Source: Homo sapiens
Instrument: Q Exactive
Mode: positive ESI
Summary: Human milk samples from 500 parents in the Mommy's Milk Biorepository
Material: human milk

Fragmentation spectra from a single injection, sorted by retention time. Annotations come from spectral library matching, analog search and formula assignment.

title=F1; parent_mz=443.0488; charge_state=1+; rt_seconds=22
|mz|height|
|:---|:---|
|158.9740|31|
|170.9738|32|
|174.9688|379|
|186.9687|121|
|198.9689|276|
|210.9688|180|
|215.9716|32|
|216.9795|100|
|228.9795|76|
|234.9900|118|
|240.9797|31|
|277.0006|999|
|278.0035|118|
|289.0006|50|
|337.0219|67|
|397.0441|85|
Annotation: No confident match or formula.

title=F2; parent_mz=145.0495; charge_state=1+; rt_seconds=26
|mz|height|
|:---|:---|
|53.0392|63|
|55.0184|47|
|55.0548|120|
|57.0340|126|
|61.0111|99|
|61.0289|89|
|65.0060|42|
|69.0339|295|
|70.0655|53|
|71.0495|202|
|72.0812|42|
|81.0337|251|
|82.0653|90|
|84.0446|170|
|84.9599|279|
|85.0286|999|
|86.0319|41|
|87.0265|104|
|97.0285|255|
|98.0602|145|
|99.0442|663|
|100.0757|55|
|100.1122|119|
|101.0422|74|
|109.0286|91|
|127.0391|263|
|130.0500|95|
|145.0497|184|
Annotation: Ion formula C6H9O4+; adduct and structure open.
Assigned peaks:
m/z 53.0392 C4H5+
m/z 55.0184 C3H3O+
m/z 55.0548 C4H7+
m/z 57.0340 C3H5O+
m/z 61.0289 C2H5O2+
m/z 69.0339 C4H5O+
m/z 71.0495 C4H7O+
m/z 81.0337 C5H5O+
m/z 85.0286 C4H5O2+
m/z 97.0285 C5H5O2+
m/z 99.0442 C5H7O2+
m/z 109.0286 C6H5O2+
m/z 127.0391 C6H7O3+
m/z 145.0497 C6H9O4+ (precursor)

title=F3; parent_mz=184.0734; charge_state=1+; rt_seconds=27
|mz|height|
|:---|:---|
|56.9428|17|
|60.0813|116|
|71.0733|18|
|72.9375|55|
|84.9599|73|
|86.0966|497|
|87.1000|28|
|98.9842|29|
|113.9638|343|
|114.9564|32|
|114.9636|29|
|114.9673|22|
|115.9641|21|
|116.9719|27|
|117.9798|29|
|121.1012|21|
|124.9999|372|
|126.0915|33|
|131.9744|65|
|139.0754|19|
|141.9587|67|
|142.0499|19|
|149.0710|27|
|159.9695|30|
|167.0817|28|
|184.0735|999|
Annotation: Ion formula C5H15NO4P+; adduct and structure open. Class: Organonitrogen compounds.
Assigned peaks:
m/z 60.0813 C3H10N+
m/z 86.0966 C5H12N+
m/z 98.9842 H4O4P+
m/z 124.9999 C2H6O4P+
m/z 184.0735 C5H15NO4P+ (precursor)

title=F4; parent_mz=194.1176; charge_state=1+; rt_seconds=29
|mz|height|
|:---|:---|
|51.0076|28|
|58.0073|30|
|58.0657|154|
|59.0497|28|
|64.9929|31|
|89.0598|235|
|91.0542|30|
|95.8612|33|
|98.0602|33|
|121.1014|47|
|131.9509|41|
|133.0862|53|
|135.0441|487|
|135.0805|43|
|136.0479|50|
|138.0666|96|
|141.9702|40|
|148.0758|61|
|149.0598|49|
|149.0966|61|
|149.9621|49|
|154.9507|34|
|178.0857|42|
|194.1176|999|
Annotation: Ion formula C11H16NO2+; adduct and structure open.
Possible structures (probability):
(3-carboxyphenyl)methyl-trimethylazanium, C[N+](C)(C)Cc1cccc(C(=O)O)c1 as [M]+: 0.22
(4-carboxyphenyl)methyl-trimethylazanium, C[N+](C)(C)Cc1ccc(C(=O)O)cc1 as [M]+: 0.17
1,3-Benzodioxolylbutanamine, CCC(N)Cc1ccc2c(c1)OCO2 as [M+H]+: 0.11
C[N+](C)(C)CC(=O)c1ccc(O)cc1 as [M]+ (in silico): 0.03
something else: 0.47
Assigned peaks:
m/z 58.0657 C3H8N+
m/z 59.0497 C3H7O+
m/z 91.0542 C7H7+
m/z 98.0602 C5H8NO+
m/z 121.1014 C9H13+
m/z 135.0441 C8H7O2+
m/z 135.0805 C9H11O+
m/z 148.0758 C9H10NO+
m/z 149.0598 C9H9O2+
m/z 149.0966 C10H13O+
m/z 178.0857 C10H12NO2+
m/z 194.1176 C11H16NO2+ (precursor)

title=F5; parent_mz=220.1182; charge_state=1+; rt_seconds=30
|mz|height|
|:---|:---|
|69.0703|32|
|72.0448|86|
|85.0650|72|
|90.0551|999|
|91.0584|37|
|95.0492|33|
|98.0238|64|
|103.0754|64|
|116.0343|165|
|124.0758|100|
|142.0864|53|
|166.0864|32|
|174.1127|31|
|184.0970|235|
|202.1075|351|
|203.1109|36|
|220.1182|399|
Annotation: [M+H]+, C9H17NO5, CC(C)(CO)C(O)C(=O)NCCC(=O)O, pantothenic acid [level 2].
Assigned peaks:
m/z 69.0703 C5H9+
m/z 72.0448 C3H6NO+
m/z 85.0650 C5H9O+
m/z 90.0551 C3H8NO2+
m/z 95.0492 C6H7O+
m/z 98.0238 C4H4NO2+
m/z 103.0754 C5H11O2+ from *C(O)C(C)(C)CO
m/z 116.0343 C4H6NO3+ from *C(=O)NCCC(=O)O
m/z 124.0758 C7H10NO+
m/z 142.0864 C7H12NO2+
m/z 166.0864 C9H12NO2+
m/z 174.1127 C8H16NO3+
m/z 184.0970 C9H14NO3+
m/z 202.1075 C9H16NO4+
m/z 220.1182 C9H18NO5+ (precursor)

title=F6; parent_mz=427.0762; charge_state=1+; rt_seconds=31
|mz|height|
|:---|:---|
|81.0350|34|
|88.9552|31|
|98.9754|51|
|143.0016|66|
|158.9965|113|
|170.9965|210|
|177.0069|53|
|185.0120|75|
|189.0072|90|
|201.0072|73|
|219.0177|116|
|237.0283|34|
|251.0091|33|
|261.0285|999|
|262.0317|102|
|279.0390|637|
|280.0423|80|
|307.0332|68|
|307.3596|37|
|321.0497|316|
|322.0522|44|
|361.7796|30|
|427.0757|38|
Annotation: No annotation.

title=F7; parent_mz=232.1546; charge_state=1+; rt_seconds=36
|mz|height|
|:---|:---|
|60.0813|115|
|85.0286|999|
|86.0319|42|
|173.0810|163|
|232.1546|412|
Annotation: Lipid CAR 4:0 (C11H21NO4, [M+H]+), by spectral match.
Assigned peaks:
m/z 60.0813 C3H10N+
m/z 85.0286 C4H5O2+
m/z 173.0810 C8H13O4+
m/z 232.1546 C11H22NO4+ (precursor)

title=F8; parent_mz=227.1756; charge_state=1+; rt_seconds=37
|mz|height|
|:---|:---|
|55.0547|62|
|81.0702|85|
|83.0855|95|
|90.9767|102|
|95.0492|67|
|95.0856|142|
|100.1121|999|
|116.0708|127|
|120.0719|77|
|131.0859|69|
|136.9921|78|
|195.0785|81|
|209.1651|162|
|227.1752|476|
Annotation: Ion formula C12H23N2O2+; adduct and structure open.
Assigned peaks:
m/z 55.0547 C4H7+
m/z 81.0702 C6H9+
m/z 83.0855 C6H11+
m/z 95.0492 C6H7O+
m/z 95.0856 C7H11+
m/z 100.1121 C6H14N+
m/z 116.0708 C5H10NO2+
m/z 131.0859 C10H11+
m/z 209.1651 C12H21N2O+
m/z 227.1752 C12H23N2O2+ (precursor)

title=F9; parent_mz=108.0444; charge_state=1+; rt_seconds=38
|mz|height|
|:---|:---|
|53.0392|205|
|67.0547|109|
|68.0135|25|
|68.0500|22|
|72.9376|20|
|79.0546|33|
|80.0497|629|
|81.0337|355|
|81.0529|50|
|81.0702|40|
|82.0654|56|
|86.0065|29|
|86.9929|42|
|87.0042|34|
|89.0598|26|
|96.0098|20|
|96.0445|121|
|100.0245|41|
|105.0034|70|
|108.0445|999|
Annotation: Ion formula C6H6NO+; adduct and structure open.
Possible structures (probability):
3-amino-4-hydroxycyclohexa-2,5-dien-1-one, NC1=CC(=O)C=CC1O as [M+H-H2O]+: 0.18
Pyridine-3-carbaldehyde, O=Cc1cccnc1 as [M+H]+: 0.05
something else: 0.77
Assigned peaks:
m/z 53.0392 C4H5+
m/z 80.0497 C5H6N+
m/z 81.0337 C5H5O+
m/z 108.0445 C6H6NO+ (precursor)

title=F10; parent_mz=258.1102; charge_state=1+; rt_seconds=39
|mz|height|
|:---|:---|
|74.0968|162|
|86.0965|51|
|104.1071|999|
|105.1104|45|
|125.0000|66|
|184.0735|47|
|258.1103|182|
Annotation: Ion formula C8H21NO6P+; adduct and structure open. Class: Glycerophospholipids.
Assigned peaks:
m/z 74.0968 C4H12N+
m/z 86.0965 C5H12N+
m/z 104.1071 C5H14NO+
m/z 125.0000 C2H6O4P+
m/z 184.0735 C5H15NO4P+
m/z 258.1103 C8H21NO6P+ (precursor)

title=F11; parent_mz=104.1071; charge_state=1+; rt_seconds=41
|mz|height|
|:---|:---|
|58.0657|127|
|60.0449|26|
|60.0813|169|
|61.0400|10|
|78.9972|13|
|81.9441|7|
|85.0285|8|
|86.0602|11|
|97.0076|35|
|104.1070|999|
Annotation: Ion formula C5H14NO+; adduct and structure open. Class: Organonitrogen compounds. Possibly formed in the source.
Assigned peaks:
m/z 58.0657 C3H8N+
m/z 60.0449 C2H6NO+
m/z 60.0813 C3H10N+
m/z 104.1070 C5H14NO+ (precursor)

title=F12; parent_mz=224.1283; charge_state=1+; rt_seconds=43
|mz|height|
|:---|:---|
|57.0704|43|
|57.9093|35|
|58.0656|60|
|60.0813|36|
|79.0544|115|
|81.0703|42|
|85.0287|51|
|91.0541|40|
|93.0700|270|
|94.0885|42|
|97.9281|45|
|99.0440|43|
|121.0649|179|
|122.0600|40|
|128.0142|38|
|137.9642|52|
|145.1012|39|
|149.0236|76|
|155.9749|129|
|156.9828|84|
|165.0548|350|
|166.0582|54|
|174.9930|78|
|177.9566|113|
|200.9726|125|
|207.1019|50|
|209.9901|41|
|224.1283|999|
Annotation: Ion formula C12H18NO3+; adduct and structure open.
Assigned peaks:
m/z 57.0704 C4H9+
m/z 58.0656 C3H8N+
m/z 60.0813 C3H10N+
m/z 79.0544 C6H7+
m/z 81.0703 C6H9+
m/z 85.0287 C4H5O2+
m/z 91.0541 C7H7+
m/z 93.0700 C7H9+
m/z 99.0440 C5H7O2+
m/z 121.0649 C8H9O+
m/z 122.0600 C7H8NO+
m/z 145.1012 C11H13+
m/z 165.0548 C9H9O3+
m/z 207.1019 C12H15O3+
m/z 224.1283 C12H18NO3+ (precursor)

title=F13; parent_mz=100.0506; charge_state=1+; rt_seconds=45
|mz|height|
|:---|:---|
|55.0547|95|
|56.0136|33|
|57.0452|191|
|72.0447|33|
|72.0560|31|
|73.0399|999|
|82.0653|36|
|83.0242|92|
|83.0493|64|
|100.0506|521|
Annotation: C3H6N3O+; most likely C3H5N3O as [M+H]+. No structure assigned.
Possible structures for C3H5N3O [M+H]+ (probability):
cyanomethylurea, N#CCNC(N)=O: 0.13
5-amino-1H-imidazol-4-ol, Nc1[nH]cnc1O: 0.07
N=C1OC(=N)C1N (in silico): 0.06
4-amino-1,3-dihydroimidazol-2-one, Nc1c[nH]c(=O)[nH]1: 0.05
2,5-dihydro-1H-1,3,5-triazin-6-one, O=C1NC=NCN1: 0.05
something else: 0.64
Assigned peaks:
m/z 57.0452 C2H5N2+
m/z 73.0399 C2H5N2O+
m/z 83.0242 C3H3N2O+
m/z 100.0506 C3H6N3O+ (precursor)

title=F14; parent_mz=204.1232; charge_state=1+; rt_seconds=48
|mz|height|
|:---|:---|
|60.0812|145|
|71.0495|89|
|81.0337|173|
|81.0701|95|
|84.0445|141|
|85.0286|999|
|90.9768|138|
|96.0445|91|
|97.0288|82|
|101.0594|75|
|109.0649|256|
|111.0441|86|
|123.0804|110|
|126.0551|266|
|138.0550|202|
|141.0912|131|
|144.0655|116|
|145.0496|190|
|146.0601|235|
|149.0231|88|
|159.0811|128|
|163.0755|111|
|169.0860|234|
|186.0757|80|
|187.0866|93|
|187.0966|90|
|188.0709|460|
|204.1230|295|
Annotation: Ion formula C9H18NO4+; adduct and structure open.
Possible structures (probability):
Acetylcarnitine, CC(=O)OC(CC(=O)O)C[N+](C)(C)C as [M+H]+: 0.11
4-acetyloxy-4-oxo-1-(trimethylazaniumyl)butan-2-olate, CC(=O)OC(=O)CC([O-])C[N+](C)(C)C as [M+H]+: 0.03
something else: 0.86
Assigned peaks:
m/z 60.0812 C3H10N+
m/z 71.0495 C4H7O+
m/z 81.0337 C5H5O+
m/z 81.0701 C6H9+
m/z 84.0445 C4H6NO+
m/z 85.0286 C4H5O2+
m/z 96.0445 C5H6NO+
m/z 97.0288 C5H5O2+
m/z 101.0594 C5H9O2+
m/z 109.0649 C7H9O+
m/z 111.0441 C6H7O2+
m/z 123.0804 C8H11O+
m/z 126.0551 C6H8NO2+
m/z 138.0550 C7H8NO2+
m/z 141.0912 C8H13O2+
m/z 144.0655 C6H10NO3+
m/z 145.0496 C6H9O4+
m/z 169.0860 C9H13O3+
m/z 187.0966 C9H15O4+
m/z 204.1230 C9H18NO4+ (precursor)

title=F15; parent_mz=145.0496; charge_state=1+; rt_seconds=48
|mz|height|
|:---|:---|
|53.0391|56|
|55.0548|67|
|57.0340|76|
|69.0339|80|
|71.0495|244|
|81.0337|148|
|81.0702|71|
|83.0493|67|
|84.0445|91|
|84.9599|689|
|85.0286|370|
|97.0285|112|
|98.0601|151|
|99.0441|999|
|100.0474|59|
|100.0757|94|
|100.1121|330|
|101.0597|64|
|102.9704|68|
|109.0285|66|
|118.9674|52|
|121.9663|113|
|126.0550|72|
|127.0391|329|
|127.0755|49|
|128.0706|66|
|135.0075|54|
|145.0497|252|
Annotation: Ion formula C6H9O4+; adduct and structure open.
Assigned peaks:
m/z 53.0391 C4H5+
m/z 55.0548 C4H7+
m/z 57.0340 C3H5O+
m/z 69.0339 C4H5O+
m/z 71.0495 C4H7O+
m/z 81.0337 C5H5O+
m/z 83.0493 C5H7O+
m/z 85.0286 C4H5O2+
m/z 97.0285 C5H5O2+
m/z 99.0441 C5H7O2+
m/z 101.0597 C5H9O2+
m/z 109.0285 C6H5O2+
m/z 127.0391 C6H7O3+
m/z 145.0497 C6H9O4+ (precursor)

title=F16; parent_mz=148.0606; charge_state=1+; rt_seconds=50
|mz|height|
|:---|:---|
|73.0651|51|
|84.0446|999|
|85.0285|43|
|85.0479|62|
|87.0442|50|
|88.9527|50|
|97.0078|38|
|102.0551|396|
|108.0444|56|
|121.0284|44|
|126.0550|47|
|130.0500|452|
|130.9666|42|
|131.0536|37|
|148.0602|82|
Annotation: C5H9NO4, seen as [M+H]+. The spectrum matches glutamic acid, C(=O)(O)CCC(N)C(=O)O (MSI level 2). Class: Organic acids and derivatives / Carboxylic acids and derivatives.
Assigned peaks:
m/z 84.0446 C4H6NO+
m/z 85.0285 C4H5O2+
m/z 102.0551 C4H8NO2+
m/z 130.0500 C5H8NO3+
m/z 148.0602 C5H10NO4+ (precursor)

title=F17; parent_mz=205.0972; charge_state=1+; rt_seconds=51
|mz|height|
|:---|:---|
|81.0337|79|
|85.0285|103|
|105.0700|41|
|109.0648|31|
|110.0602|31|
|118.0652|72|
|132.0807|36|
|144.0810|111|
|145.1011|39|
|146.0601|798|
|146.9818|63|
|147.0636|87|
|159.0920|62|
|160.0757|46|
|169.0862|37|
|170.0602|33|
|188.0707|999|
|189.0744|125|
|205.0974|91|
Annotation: [M+H]+ of C11H12N2O2. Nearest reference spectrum Tryptophan, NC(Cc1c[nH]c2ccccc12)C(=O)O; the fit is partial, so an isomer is as likely. Alternative with the same formula: O=C(O)CNCc1c[nH]c2ccccc12. Belongs to Indoles and derivatives.
Assigned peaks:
m/z 118.0652 C8H8N+
m/z 132.0807 C9H10N+
m/z 144.0810 C10H10N+
m/z 146.0601 C9H8NO+
m/z 159.0920 C10H11N2+
m/z 160.0757 C10H10NO+
m/z 170.0602 C11H8NO+
m/z 188.0707 C11H10NO2+
m/z 205.0974 C11H13N2O2+ (precursor)

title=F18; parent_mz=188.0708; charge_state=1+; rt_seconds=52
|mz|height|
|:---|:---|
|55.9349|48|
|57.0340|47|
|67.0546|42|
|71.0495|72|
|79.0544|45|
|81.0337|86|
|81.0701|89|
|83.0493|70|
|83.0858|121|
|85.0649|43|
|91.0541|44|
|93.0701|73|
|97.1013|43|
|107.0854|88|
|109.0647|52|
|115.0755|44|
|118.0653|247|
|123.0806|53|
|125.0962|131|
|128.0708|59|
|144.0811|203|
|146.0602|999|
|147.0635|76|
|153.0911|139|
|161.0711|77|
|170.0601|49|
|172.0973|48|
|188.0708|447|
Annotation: Ion formula C11H10NO2+; adduct and structure open.
Assigned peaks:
m/z 57.0340 C3H5O+
m/z 67.0546 C5H7+
m/z 79.0544 C6H7+
m/z 81.0337 C5H5O+
m/z 83.0493 C5H7O+
m/z 91.0541 C7H7+
m/z 118.0653 C8H8N+
m/z 144.0811 C10H10N+
m/z 146.0602 C9H8NO+
m/z 170.0601 C11H8NO+
m/z 188.0708 C11H10NO2+ (precursor)

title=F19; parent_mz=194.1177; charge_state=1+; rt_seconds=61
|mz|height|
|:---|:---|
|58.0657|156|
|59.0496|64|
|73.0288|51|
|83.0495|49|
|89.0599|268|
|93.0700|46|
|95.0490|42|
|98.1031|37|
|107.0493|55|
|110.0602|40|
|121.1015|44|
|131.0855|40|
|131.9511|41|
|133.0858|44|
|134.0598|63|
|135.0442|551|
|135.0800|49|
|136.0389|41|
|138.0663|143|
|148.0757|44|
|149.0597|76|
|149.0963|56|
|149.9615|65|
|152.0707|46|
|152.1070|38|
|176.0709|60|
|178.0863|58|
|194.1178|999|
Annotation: Ion formula C11H16NO2+; adduct and structure open.
Assigned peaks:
m/z 58.0657 C3H8N+
m/z 59.0496 C3H7O+
m/z 73.0288 C3H5O2+
m/z 83.0495 C5H7O+
m/z 93.0700 C7H9+
m/z 95.0490 C6H7O+
m/z 107.0493 C7H7O+
m/z 110.0602 C6H8NO+
m/z 121.1015 C9H13+
m/z 131.0855 C10H11+
m/z 134.0598 C8H8NO+
m/z 135.0442 C8H7O2+
m/z 135.0800 C9H11O+
m/z 136.0389 C7H6NO2+
m/z 148.0757 C9H10NO+
m/z 149.0597 C9H9O2+
m/z 149.0963 C10H13O+
m/z 152.0707 C8H10NO2+
m/z 152.1070 C9H14NO+
m/z 178.0863 C10H12NO2+
m/z 194.1178 C11H16NO2+ (precursor)

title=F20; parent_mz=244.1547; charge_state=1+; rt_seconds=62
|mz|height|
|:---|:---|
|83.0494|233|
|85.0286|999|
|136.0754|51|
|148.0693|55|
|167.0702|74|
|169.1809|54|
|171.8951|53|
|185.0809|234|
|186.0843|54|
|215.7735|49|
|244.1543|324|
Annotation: Ion formula C12H22NO4+; adduct and structure open.
Assigned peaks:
m/z 83.0494 C5H7O+
m/z 85.0286 C4H5O2+
m/z 167.0702 C9H11O3+
m/z 185.0809 C9H13O4+
m/z 244.1543 C12H22NO4+ (precursor)

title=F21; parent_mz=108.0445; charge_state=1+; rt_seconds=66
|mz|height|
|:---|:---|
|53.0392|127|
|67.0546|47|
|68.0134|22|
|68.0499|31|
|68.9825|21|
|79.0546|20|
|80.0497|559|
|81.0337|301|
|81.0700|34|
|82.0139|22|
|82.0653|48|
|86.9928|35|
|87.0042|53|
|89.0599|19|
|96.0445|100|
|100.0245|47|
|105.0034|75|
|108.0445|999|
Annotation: Ion formula C6H6NO+; adduct and structure open.
Possible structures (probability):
3-amino-4-hydroxycyclohexa-2,5-dien-1-one, NC1=CC(=O)C=CC1O as [M+H-H2O]+: 0.18
Pyridine-3-carbaldehyde, O=Cc1cccnc1 as [M+H]+: 0.05
something else: 0.77
Assigned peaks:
m/z 53.0392 C4H5+
m/z 68.0134 C3H2NO+
m/z 80.0497 C5H6N+
m/z 81.0337 C5H5O+
m/z 108.0445 C6H6NO+ (precursor)

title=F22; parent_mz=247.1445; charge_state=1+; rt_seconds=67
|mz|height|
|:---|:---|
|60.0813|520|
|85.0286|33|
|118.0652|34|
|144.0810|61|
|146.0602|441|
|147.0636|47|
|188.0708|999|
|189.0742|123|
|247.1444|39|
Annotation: [M+H]+, C14H18N2O2, C[N+](C)(C)C(Cc1c[nH]c2ccccc12)C(=O)[O-], Hypaphorine [level 2]. Belongs to Organic acids and derivatives / Carboxylic acids and derivatives.
Assigned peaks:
m/z 60.0813 C3H10N+ protonated trimethylamine
m/z 118.0652 C8H8N+ from *c1c[nH]c2ccccc12
m/z 144.0810 C10H10N+
m/z 146.0602 C9H8NO+
m/z 188.0708 C11H10NO2+
m/z 247.1444 C14H19N2O2+ (precursor)
